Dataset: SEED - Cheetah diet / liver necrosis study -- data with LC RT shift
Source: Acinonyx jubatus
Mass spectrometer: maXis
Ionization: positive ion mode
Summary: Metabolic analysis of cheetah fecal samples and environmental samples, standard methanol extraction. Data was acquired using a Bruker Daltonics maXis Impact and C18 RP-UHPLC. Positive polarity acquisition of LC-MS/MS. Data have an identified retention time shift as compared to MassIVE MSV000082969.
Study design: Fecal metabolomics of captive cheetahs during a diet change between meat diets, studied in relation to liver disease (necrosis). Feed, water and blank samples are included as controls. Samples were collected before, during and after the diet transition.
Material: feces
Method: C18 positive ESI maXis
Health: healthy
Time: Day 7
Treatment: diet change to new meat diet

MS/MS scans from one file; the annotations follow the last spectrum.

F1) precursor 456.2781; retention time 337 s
{"ions": [[81.070,81,"C6H9+"],[95.083,71],[107.085,240,"C8H11+"],[108.010,101,"C2H6NO2S+"],[109.065,47,"C7H9O+"],[109.100,60,"C8H13+"],[121.100,200,"C9H13+"],[123.116,82,"C9H15+"],[126.021,999,"C2H8NO3S+"],[127.072,48],[128.018,59],[133.100,77,"C10H13+"],[135.117,148,"C10H15+"],[147.116,80,"C11H15+"],[149.132,158,"C11H17+"],[161.132,67,"C12H17+"],[201.164,85,"C15H21+"],[203.179,79,"C15H23+"]]}
F2) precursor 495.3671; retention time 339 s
{"ions": [[95.085,71,"C7H11+"],[109.101,73,"C8H13+"],[123.117,94,"C9H15+"],[133.100,72,"C10H13+"],[135.115,67],[137.133,52,"C10H17+"],[149.096,61,"C10H13O+"],[149.131,55,"C11H17+"],[165.090,999,"C10H13O2+"],[166.094,133],[177.089,61,"C11H13O2+"],[179.068,80],[205.119,224],[217.120,52],[231.138,101,"C15H19O2+"],[413.230,61],[423.332,110],[441.337,82,"C29H45O3+ loss of 3 H2O"]]}
F3) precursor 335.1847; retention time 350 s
{"ions": [[137.095,98,"C9H13O+ loss of C10H14O4"],[165.090,999,"C10H13O2+ loss of C9H14O3"],[166.093,85],[173.096,90,"C12H13O+ loss of C7H14O4"],[177.091,186,"C11H13O2+ loss of C8H14O3"],[187.109,90],[189.092,102],[197.133,99],[201.127,83,"C14H17O+ loss of C5H10O4"],[203.106,322,"C13H15O2+ loss of C6H12O3"],[215.141,126,"C15H19O+ loss of C4H8O4"],[217.121,86,"C14H17O2+ loss of C5H10O3"],[225.124,81],[228.115,193],[229.121,82],[243.139,402],[256.144,77],[261.148,124,"C16H21O3+ loss of C3H6O2"]]}
F4) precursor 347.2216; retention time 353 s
{"ions": [[105.071,74],[107.085,69,"C8H11+"],[137.095,103,"C9H13O+"],[149.096,230,"C10H13O+ loss of C11H18O3"],[159.115,82,"C12H15+ loss of C9H16O4"],[165.091,999,"C10H13O2+ loss of C11H18O2"],[166.093,87],[175.111,118,"C12H15O+ loss of C9H16O3"],[177.091,245,"C11H13O2+ loss of C10H18O2"],[187.111,72,"C13H15O+ loss of C8H16O3"],[189.090,167,"C12H13O2+ loss of C9H18O2"],[191.106,155,"C12H15O2+ loss of C9H16O2"],[203.106,667,"C13H15O2+ loss of C8H16O2"],[204.107,85],[205.121,134,"C13H17O2+ loss of C8H14O2"],[217.121,168,"C14H17O2+ loss of C7H14O2"],[311.199,83,"C21H27O2+ loss of 2 H2O"],[329.210,83,"C21H29O3+ loss of H2O"]]}
F5) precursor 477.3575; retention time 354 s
{"ions": [[95.084,175,"C7H11+"],[109.101,189,"C8H13+"],[133.099,157],[135.078,166],[137.132,146,"C10H17+"],[149.096,177,"C10H13O+"],[151.075,223,"C9H11O2+"],[163.076,165],[165.090,999,"C10H13O2+"],[166.093,160],[177.093,151],[189.091,162,"C12H13O2+"],[201.125,288],[203.106,350,"C13H15O2+"],[231.140,170],[423.324,185,"C29H43O2+ loss of 3 H2O"],[429.233,221],[447.241,240]]}

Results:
F1 (456.2781): The ion is C24H42NO5S+. Estimated probability 0.98.
F2 (495.3671): Likely formula C29H50O6 ([M+H]+, ion C29H51O6+). Estimated probability 0.93.
F3 (335.1847): Likely formula C19H26O5 ([M+H]+, ion C19H27O5+).
Possible structures for C19H26O5 [M+H]+ (probability): Cc1c(C)c2c(c(C)c1O)C=CC(C)(CCC(O)C(C)C(=O)O)O2 (in silico), p=0.17; other, p=0.83
F4 (347.2216): Likely formula C21H30O4 ([M+H]+, ion C21H31O4+).
Possible structures for C21H30O4 [M+H]+ (probability): Cc1c(C)c2c(c(C)c1O)C=CC(C)(CCCC(C)CCC(=O)O)O2 (in silico), p=0.13; other, p=0.87
F5 (477.3575): The ion is C29H49O5+.
